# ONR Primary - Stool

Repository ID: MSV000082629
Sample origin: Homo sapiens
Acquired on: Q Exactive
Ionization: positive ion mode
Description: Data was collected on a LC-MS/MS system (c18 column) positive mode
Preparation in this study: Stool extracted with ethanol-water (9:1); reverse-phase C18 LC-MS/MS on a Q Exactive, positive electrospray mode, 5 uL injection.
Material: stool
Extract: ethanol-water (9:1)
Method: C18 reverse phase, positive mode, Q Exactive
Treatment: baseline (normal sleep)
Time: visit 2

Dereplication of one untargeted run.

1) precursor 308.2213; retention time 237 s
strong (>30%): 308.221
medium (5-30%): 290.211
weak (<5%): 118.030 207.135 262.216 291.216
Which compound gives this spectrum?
Ion C18H30NO3+, likely [M+H]+ of C18H29NO3; structure open.
Annotated peaks: 308.221 C18H30NO3+ (precursor); 290.211 C18H28NO2+ (loss of H2O); 262.216 C17H28NO+ (loss of CH2O2)
Possible structures for C18H29NO3 [M+H]+ (probability): 1-hydroxy-12-(5-hydroxy-6-methylpyridin-2-yl)dodecan-6-one, Cc1nc(CCCCCCC(=O)CCCCCO)ccc1O (6%); 12-(4-hydroxyanilino)dodecanoic acid, O=C(O)CCCCCCCCCCCNc1ccc(O)cc1 (4%); O=C(O)CC1(CN2CC3(CCCCC3)CC2=O)CCCCC1 (3%); none of these (87%)

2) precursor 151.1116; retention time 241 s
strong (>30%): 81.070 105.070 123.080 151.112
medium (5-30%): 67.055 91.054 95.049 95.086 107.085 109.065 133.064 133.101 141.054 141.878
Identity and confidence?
The ion is C10H15O+.
Annotated peaks: 151.112 C10H15O+ (precursor); 133.101 C10H13+ (loss of H2O); 123.080 C8H11O+ (loss of C2H4); 109.065 C7H9O+ (loss of C3H6); 107.085 C8H11+ (loss of C2H4O); 105.070 C8H9+ (loss of C2H6O); 95.086 C7H11+ (loss of C3H4O); 95.049 C6H7O+ (loss of C4H8); 91.054 C7H7+ (loss of C3H8O); 81.070 C6H9+ (loss of C4H6O); 67.055 C5H7+ (loss of C5H8O)
Possible structures for C10H14O [M+H]+ (probability): Pinocarvone, C=C1C(=O)CC2CC1C2(C)C (22%); Perillaldehyde, C=C(C)C1CC=C(C=O)CC1 (13%); none of these (65%)

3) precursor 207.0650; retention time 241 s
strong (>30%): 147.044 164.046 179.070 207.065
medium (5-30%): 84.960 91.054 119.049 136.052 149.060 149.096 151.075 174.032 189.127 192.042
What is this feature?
Ion C11H11O4+, likely [M+H]+ of C11H10O4; structure open.
Annotated peaks: 207.065 C11H11O4+ (precursor); 192.042 C10H8O4+•; 179.070 C10H11O3+ (loss of CO); 174.032 C10H6O3+•; 164.046 C9H8O3+•; 151.075 C9H11O2+ (loss of C2O2); 149.060 C9H9O2+ (loss of C2H2O2); 147.044 C9H7O2+ (loss of C2H4O2); 136.052 C8H8O2+•; 119.049 C8H7O+ (loss of C3H4O3); 91.054 C7H7+

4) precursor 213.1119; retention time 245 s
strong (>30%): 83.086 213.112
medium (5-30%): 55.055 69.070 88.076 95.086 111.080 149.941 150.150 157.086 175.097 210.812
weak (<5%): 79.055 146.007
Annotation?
The ion is C11H17O4+.
Annotated peaks: 213.112 C11H17O4+ (precursor); 175.097 C8H15O4+ (loss of C3H2); 157.086 C8H13O3+ (loss of C3H4O); 111.080 C7H11O+; 95.086 C7H11+; 83.086 C6H11+; 79.055 C6H7+; 69.070 C5H9+; 55.055 C4H7+

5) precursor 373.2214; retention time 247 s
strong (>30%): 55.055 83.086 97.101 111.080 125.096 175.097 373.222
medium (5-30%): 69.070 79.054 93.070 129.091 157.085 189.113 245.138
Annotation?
Best ion formula, uncertain: C19H33O7+.
Annotated peaks: 373.222 C19H33O7+ (precursor); 245.138 C12H21O5+; 189.113 C9H17O4+; 175.097 C8H15O4+; 157.085 C8H13O3+; 129.091 C7H13O2+; 125.096 C8H13O+; 111.080 C7H11O+; 97.101 C7H13+; 93.070 C7H9+; 83.086 C6H11+; 79.054 C6H7+; 69.070 C5H9+; 55.055 C4H7+
